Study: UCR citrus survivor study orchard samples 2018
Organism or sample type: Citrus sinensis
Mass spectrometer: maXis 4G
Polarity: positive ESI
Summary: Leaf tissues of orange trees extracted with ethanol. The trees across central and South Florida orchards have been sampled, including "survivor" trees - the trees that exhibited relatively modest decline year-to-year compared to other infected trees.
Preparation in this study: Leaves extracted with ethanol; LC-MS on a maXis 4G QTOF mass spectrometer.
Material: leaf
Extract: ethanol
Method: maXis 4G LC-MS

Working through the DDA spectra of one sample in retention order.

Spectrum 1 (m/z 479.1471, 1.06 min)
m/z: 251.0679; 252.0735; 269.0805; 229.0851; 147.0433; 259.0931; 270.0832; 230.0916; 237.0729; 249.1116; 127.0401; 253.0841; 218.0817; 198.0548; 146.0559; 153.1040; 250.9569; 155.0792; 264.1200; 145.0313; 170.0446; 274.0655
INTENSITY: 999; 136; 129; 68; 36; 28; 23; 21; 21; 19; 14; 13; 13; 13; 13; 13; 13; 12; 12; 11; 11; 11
ion: C14H12NaO3+; -; C16H13O4+; C14H13O3+; -; -; -; -; -; -; -; -; -; -; -; -; -; -; -; -; -; -
Ion formula C28H24NaO6+; adduct and structure open. Class: Coumarins and derivatives. Estimated probability 0.99.

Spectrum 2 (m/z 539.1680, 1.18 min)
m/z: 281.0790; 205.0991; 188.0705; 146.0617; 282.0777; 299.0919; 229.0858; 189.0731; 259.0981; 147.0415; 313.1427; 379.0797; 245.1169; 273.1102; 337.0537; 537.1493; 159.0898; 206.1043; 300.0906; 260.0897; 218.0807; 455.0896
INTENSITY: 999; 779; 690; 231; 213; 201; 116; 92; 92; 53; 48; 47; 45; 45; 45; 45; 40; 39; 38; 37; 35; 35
ion: C15H14NaO4+; -; -; -; -; C17H15O5+; C14H13O3+; -; -; C7H8NaO2+; C19H21O4+; -; C15H17O3+; C14H18NaO4+; -; -; -; -; -; -; -; -
Ion formula C30H28NaO8+; adduct and structure open. Estimated probability 0.91.

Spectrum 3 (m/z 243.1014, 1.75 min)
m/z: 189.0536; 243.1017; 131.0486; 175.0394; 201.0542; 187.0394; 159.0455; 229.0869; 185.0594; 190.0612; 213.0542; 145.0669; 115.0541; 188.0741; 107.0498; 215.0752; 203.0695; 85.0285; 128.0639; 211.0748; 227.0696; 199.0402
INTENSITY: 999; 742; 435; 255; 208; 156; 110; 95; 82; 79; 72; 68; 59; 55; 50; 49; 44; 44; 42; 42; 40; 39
ion: C11H9O3+ (C4H6 lost); C15H15O3+ precursor; C9H7O+; C10H7O3+ (C5H8 lost); C12H9O3+ (C3H6 lost); C11H7O3+ (C4H8 lost); -; -; C12H9O2+ (C3H6O lost); -; C13H9O3+ (C2H6 lost); -; C9H7+; -; C7H7O+; -; C12H11O3+ (C3H4 lost); C4H5O2+; -; C14H11O2+ (CH4O lost); C14H11O3+ (CH4 lost); -
Ion formula C15H15O3+; adduct and structure open. Estimated probability 1.00.

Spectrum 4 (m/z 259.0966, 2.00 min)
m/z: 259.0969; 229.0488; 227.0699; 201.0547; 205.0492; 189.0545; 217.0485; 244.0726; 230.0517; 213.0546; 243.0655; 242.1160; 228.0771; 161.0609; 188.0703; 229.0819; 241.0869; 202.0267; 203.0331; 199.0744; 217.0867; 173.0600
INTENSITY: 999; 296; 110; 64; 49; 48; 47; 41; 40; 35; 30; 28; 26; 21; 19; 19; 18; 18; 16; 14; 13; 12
ion: C15H15O4+ precursor; C13H9O4+ (C2H6 lost); C14H11O3+ (CH4O lost); C12H9O3+ (C3H6O lost); C11H9O4+ (C4H6 lost); C11H9O3+ (C4H6O lost); C12H9O4+ (C3H6 lost); C14H12O4+•; -; C13H9O3+ (C2H6O lost); C14H11O4+ (CH4 lost); -; -; -; -; -; -; -; C11H7O4+ (C4H8 lost); C13H11O2+ (C2H4O2 lost); -; C11H9O2+ (C4H6O2 lost)
Ion formula C15H15O4+; adduct and structure open. Estimated probability 1.00.

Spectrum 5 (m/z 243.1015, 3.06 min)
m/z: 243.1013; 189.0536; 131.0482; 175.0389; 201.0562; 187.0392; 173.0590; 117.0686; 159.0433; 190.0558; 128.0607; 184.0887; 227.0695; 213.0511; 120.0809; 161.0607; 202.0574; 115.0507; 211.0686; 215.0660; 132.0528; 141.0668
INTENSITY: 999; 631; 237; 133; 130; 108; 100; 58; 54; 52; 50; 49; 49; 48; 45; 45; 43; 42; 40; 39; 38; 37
ion: C15H15O3+ precursor; C11H9O3+ (C4H6 lost); C9H7O+; C10H7O3+ (C5H8 lost); -; C11H7O3+ (C4H8 lost); C11H9O2+ (C4H6O lost); -; C10H7O2+ (C5H8O lost); -; -; -; C14H11O3+ (CH4 lost); -; -; -; -; -; -; -; -; -
Ion formula C15H15O3+; adduct and structure open. Estimated probability 1.00.

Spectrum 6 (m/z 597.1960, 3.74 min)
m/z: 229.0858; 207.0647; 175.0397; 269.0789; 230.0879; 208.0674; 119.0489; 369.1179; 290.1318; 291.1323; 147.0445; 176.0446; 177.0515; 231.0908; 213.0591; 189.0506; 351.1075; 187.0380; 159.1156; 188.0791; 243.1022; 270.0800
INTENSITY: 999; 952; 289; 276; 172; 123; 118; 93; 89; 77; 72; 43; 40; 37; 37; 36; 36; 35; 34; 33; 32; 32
No annotation.

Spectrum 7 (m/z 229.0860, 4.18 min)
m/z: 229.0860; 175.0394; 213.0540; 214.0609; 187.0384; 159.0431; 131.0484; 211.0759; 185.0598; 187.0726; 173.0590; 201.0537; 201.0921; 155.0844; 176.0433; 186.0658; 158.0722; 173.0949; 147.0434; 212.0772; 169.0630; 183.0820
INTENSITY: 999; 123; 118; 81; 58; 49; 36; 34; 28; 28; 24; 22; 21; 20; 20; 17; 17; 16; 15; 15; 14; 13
ion: C14H13O3+ precursor; C10H7O3+ (C4H6 lost); C13H9O3+ (CH4 lost); -; C11H7O3+ (C3H6 lost); C10H7O2+ (C4H6O lost); C9H7O+ (C5H6O2 lost); C14H11O2+ (H2O lost); C12H9O2+ (C2H4O lost); -; C11H9O2+ (C3H4O lost); C12H9O3+ (C2H4 lost); -; C12H11+ (C2H2O3 lost); -; -; C11H10O+•; C12H13O+ (C2O2 lost); C9H7O2+ (C5H6O lost); -; -; -
Ion formula C14H13O3+; adduct and structure open. Estimated probability 1.00.

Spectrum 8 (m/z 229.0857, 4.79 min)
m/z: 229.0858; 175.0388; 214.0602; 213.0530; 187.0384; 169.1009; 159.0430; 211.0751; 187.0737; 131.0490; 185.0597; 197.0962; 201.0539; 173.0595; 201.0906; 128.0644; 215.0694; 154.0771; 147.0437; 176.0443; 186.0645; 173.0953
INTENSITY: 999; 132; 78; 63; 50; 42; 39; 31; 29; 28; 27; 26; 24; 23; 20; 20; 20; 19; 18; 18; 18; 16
ion: C14H13O3+ precursor; C10H7O3+ (C4H6 lost); -; -; C11H7O3+ (C3H6 lost); -; C10H7O2+ (C4H6O lost); C14H11O2+ (H2O lost); -; C9H7O+ (C5H6O2 lost); C12H9O2+ (C2H4O lost); -; C12H9O3+ (C2H4 lost); C11H9O2+ (C3H4O lost); C13H13O2+ (CO lost); -; C13H11O3+ (CH2 lost); C12H10+•; C9H7O2+ (C5H6O lost); -; -; C12H13O+ (C2O2 lost)
Likely formula C14H12O3 ([M+H]+, ion C14H13O3+). Estimated probability 0.94.
Candidates for C14H12O3 [M+H]+, with the chance of each: Seselin, CC1(C)C=Cc2c(ccc3ccc(=O)oc23)O1 (19%) | Xanthyletin, CC1(C)C=Cc2cc3ccc(=O)oc3cc2O1 (11%) | none of these (70%)
